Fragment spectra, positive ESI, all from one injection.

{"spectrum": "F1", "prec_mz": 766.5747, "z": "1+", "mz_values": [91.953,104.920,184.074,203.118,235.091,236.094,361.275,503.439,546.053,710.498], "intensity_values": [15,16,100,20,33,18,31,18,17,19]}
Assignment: [M+H]+ of PC O-36:5, C44H80NO7P (rule-based lipid annotation). Only the total of carbons and double bonds is known. Elutes at 13.6 min. Energy setting: 27.5.
Assigned peaks: 361.275 C23H37O3+; 236.094 C12H14NO4+; 184.074 C5H15NO4P+

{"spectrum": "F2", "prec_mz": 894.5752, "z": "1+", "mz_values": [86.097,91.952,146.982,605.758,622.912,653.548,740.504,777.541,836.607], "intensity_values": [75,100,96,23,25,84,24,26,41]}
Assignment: Not annotated. Elutes at 13.7 min. Energy setting: 27.5.

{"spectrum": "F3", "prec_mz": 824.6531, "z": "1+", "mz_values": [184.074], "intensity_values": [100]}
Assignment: Level 3: PC O-40:4 | C48H90NO7P | [M+H]+. Elutes at 13.7 min. Energy setting: 27.5.
Assigned peaks: 184.074 C5H15NO4P+

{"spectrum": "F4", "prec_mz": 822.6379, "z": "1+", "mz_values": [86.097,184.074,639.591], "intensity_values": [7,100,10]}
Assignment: Likely formula C48H88NO7P ([M+H]+, ion C48H89NO7P+). Likely class: Glycerophospholipids. Elutes at 13.7 min. Energy setting: 27.5.
Assigned peaks: 184.074 C5H15NO4P+; 86.097 C5H12N+

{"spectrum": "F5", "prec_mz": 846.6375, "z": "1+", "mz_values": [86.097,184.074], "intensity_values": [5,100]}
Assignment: Likely formula C50H88NO7P ([M+H]+, ion C50H89NO7P+). Likely class: Glycerophospholipids. Elutes at 13.7 min. Energy setting: 27.5.
Assigned peaks: 184.074 C5H15NO4P+; 86.097 C5H12N+

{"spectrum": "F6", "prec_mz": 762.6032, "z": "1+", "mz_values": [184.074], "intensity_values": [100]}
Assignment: phosphatidylcholine; PC 34:0; C42H84NO8P; [M+H]+. Sum composition; the individual chains are not resolved. Elutes at 13.8 min. Energy setting: 27.5.
Assigned peaks: 184.074 C5H15NO4P+

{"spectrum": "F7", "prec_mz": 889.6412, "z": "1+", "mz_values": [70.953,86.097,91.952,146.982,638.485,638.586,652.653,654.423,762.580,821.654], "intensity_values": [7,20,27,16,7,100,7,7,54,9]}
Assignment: Not annotated. Elutes at 13.8 min. Energy setting: 27.5.

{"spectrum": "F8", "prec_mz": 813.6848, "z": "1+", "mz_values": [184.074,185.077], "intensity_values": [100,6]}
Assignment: SM 42:2;O2, C47H93N2O6P, [M+H]+; sphingomyelin by its class-specific fragments. Elutes at 13.8 min. Energy setting: 27.5.
Assigned peaks: 184.074 C5H15NO4P+

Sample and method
Sample origin: Mus musculus
Acquired on: Thermo Q Exactive Orbitrap
Run details: medium: high-fat diet; material: blood plasma; treatment: vehicle; diet: HFD; chromatography: Reversed phase; Thermo Acclaim C30 (150 x 2.1mm,3um); sample source: Plasma
Dataset: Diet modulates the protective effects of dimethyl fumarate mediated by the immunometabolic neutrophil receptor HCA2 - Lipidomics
